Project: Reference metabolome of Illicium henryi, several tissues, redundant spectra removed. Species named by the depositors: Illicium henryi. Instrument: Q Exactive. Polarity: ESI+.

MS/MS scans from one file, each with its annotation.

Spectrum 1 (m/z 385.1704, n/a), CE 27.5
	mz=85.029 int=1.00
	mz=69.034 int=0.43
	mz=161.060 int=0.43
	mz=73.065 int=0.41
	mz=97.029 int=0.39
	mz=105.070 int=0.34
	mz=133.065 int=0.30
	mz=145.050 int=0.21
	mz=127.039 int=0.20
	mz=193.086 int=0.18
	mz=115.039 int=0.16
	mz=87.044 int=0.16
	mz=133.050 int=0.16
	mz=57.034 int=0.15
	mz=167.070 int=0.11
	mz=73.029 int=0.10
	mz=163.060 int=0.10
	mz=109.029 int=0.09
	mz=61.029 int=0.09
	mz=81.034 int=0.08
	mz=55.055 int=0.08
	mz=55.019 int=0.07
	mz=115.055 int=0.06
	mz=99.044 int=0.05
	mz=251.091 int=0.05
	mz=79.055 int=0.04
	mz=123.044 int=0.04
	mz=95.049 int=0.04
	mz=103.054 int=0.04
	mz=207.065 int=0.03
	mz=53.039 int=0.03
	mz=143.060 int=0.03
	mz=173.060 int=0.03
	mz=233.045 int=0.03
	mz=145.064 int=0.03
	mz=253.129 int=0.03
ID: Ion C15H29O11+, likely [M+H]+ of C15H28O11; structure open. Confidence 0.95.
Assigned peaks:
- m/z 251.091 C13H15O5+
- m/z 193.086 C11H13O3+
- m/z 167.070 C9H11O3+
- m/z 163.060 C6H11O5+
- m/z 161.060 C10H9O2+
- m/z 145.050 C6H9O4+
- m/z 133.065 C9H9O+
- m/z 133.050 C5H9O4+
- m/z 127.039 C6H7O3+
- m/z 115.055 C9H7+
- m/z 115.039 C5H7O3+
- m/z 109.029 C6H5O2+
- m/z 105.070 C8H9+
- m/z 99.044 C5H7O2+
- m/z 97.029 C5H5O2+
- m/z 87.044 C4H7O2+
- m/z 85.029 C4H5O2+
- m/z 81.034 C5H5O+
- m/z 79.055 C6H7+
- m/z 73.065 C4H9O+
- m/z 73.029 C3H5O2+
- m/z 69.034 C4H5O+
- m/z 61.029 C2H5O2+
- m/z 57.034 C3H5O+
- m/z 55.055 C4H7+
- m/z 55.019 C3H3O+

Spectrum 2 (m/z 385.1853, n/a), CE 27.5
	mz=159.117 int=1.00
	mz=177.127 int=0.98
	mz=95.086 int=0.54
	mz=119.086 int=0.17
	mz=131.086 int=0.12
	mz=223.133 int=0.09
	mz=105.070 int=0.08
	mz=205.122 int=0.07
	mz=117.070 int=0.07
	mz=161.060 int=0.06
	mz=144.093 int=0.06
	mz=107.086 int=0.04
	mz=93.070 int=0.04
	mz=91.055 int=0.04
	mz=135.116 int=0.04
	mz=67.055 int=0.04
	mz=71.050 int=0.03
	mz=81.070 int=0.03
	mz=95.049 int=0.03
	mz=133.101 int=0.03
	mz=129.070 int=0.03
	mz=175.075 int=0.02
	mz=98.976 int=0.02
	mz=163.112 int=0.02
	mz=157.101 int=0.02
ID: Composition C19H29O8+; not identified further. Confidence 0.98.
Assigned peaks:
- m/z 223.133 C13H19O3+
- m/z 205.122 C13H17O2+
- m/z 177.127 C12H17O+
- m/z 161.060 C10H9O2+
- m/z 159.117 C12H15+
- m/z 135.116 C10H15+
- m/z 131.086 C10H11+
- m/z 119.086 C9H11+
- m/z 117.070 C9H9+
- m/z 107.086 C8H11+
- m/z 105.070 C8H9+
- m/z 95.086 C7H11+
- m/z 93.070 C7H9+
- m/z 91.055 C7H7+

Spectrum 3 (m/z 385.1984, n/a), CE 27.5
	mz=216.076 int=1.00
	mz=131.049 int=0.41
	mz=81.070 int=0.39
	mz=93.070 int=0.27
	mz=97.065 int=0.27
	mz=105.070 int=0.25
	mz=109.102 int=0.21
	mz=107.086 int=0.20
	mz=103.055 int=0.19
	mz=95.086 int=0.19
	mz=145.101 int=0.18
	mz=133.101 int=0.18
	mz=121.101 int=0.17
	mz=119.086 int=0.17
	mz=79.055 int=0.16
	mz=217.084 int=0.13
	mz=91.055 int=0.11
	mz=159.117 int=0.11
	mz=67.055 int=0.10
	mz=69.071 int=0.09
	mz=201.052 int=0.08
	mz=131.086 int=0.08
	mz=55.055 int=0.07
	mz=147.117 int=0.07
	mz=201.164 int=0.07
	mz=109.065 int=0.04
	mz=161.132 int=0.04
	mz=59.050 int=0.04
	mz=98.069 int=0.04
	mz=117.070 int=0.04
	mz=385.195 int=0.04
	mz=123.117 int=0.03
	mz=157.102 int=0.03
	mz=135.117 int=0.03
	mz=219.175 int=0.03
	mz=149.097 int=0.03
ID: Ion C21H30NaO5+, likely [M+Na]+ of C21H30O5; structure open. Confidence 1.00.
Assigned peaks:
- m/z 385.195 C21H30NaO5+ (precursor)
- m/z 217.084 C11H14NaO3+
- m/z 216.076 C11H13NaO3+•
- m/z 201.164 C15H21+
- m/z 201.052 C10H10NaO3+
- m/z 159.117 C12H15+
- m/z 147.117 C11H15+
- m/z 145.101 C11H13+
- m/z 133.101 C10H13+
- m/z 131.086 C10H11+
- m/z 131.049 C9H7O+
- m/z 121.101 C9H13+
- m/z 119.086 C9H11+
- m/z 109.102 C8H13+
- m/z 109.065 C7H9O+
- m/z 107.086 C8H11+
- m/z 105.070 C8H9+
- m/z 103.055 C8H7+
- m/z 97.065 C6H9O+
- m/z 95.086 C7H11+
- m/z 93.070 C7H9+
- m/z 91.055 C7H7+
- m/z 81.070 C6H9+
- m/z 79.055 C6H7+
- m/z 69.071 C5H9+
- m/z 67.055 C5H7+
- m/z 55.055 C4H7+

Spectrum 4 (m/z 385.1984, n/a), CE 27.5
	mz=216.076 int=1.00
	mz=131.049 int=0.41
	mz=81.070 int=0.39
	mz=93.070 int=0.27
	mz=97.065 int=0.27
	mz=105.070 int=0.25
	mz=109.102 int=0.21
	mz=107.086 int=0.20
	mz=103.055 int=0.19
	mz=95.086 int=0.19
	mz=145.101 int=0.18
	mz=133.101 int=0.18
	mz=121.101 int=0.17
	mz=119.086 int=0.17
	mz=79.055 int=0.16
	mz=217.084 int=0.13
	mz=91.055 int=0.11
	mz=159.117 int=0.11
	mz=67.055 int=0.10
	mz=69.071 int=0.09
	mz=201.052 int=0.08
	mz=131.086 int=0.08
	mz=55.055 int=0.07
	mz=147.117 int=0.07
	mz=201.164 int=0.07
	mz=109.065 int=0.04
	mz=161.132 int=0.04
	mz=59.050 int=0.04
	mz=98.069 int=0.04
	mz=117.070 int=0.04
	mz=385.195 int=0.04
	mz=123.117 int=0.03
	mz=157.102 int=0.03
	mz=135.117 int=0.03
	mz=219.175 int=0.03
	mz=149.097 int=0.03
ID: Ion C21H30NaO5+, likely [M+Na]+ of C21H30O5; structure open. Confidence 1.00.
Assigned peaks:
- m/z 385.195 C21H30NaO5+ (precursor)
- m/z 217.084 C11H14NaO3+
- m/z 216.076 C11H13NaO3+•
- m/z 201.164 C15H21+
- m/z 201.052 C10H10NaO3+
- m/z 159.117 C12H15+
- m/z 147.117 C11H15+
- m/z 145.101 C11H13+
- m/z 133.101 C10H13+
- m/z 131.086 C10H11+
- m/z 131.049 C9H7O+
- m/z 121.101 C9H13+
- m/z 119.086 C9H11+
- m/z 109.102 C8H13+
- m/z 109.065 C7H9O+
- m/z 107.086 C8H11+
- m/z 105.070 C8H9+
- m/z 103.055 C8H7+
- m/z 97.065 C6H9O+
- m/z 95.086 C7H11+
- m/z 93.070 C7H9+
- m/z 91.055 C7H7+
- m/z 81.070 C6H9+
- m/z 79.055 C6H7+
- m/z 69.071 C5H9+
- m/z 67.055 C5H7+
- m/z 55.055 C4H7+

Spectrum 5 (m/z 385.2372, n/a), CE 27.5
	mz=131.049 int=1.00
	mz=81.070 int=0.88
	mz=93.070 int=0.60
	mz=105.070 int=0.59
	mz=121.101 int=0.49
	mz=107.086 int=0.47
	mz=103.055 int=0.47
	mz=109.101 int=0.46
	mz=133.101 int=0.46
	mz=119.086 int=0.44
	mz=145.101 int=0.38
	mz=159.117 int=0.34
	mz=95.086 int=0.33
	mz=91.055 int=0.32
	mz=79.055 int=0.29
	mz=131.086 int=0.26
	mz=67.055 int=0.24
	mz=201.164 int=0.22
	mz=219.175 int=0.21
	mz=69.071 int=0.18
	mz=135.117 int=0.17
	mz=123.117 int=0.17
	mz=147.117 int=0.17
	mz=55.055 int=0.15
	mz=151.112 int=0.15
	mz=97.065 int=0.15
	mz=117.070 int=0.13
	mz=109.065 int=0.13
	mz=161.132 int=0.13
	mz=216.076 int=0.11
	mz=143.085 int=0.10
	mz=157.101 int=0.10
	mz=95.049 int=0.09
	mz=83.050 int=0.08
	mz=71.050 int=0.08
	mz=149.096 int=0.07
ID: Ion C24H33O4+, likely [M+H]+ of C24H32O4; structure open. Class: Prenol lipids. Confidence 0.88.
Assigned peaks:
- m/z 219.175 C15H23O+
- m/z 201.164 C15H21+
- m/z 161.132 C12H17+
- m/z 159.117 C12H15+
- m/z 157.101 C12H13+
- m/z 151.112 C10H15O+
- m/z 149.096 C10H13O+
- m/z 147.117 C11H15+
- m/z 145.101 C11H13+
- m/z 143.085 C11H11+
- m/z 135.117 C10H15+
- m/z 133.101 C10H13+
- m/z 131.086 C10H11+
- m/z 131.049 C9H7O+
- m/z 123.117 C9H15+
- m/z 121.101 C9H13+
- m/z 119.086 C9H11+
- m/z 117.070 C9H9+
- m/z 109.101 C8H13+
- m/z 109.065 C7H9O+
- m/z 107.086 C8H11+
- m/z 105.070 C8H9+
- m/z 103.055 C8H7+
- m/z 97.065 C6H9O+
- m/z 95.086 C7H11+
- m/z 95.049 C6H7O+
- m/z 93.070 C7H9+
- m/z 91.055 C7H7+
- m/z 83.050 C5H7O+
- m/z 81.070 C6H9+
- m/z 79.055 C6H7+
- m/z 71.050 C4H7O+
- m/z 69.071 C5H9+
- m/z 67.055 C5H7+
- m/z 55.055 C4H7+
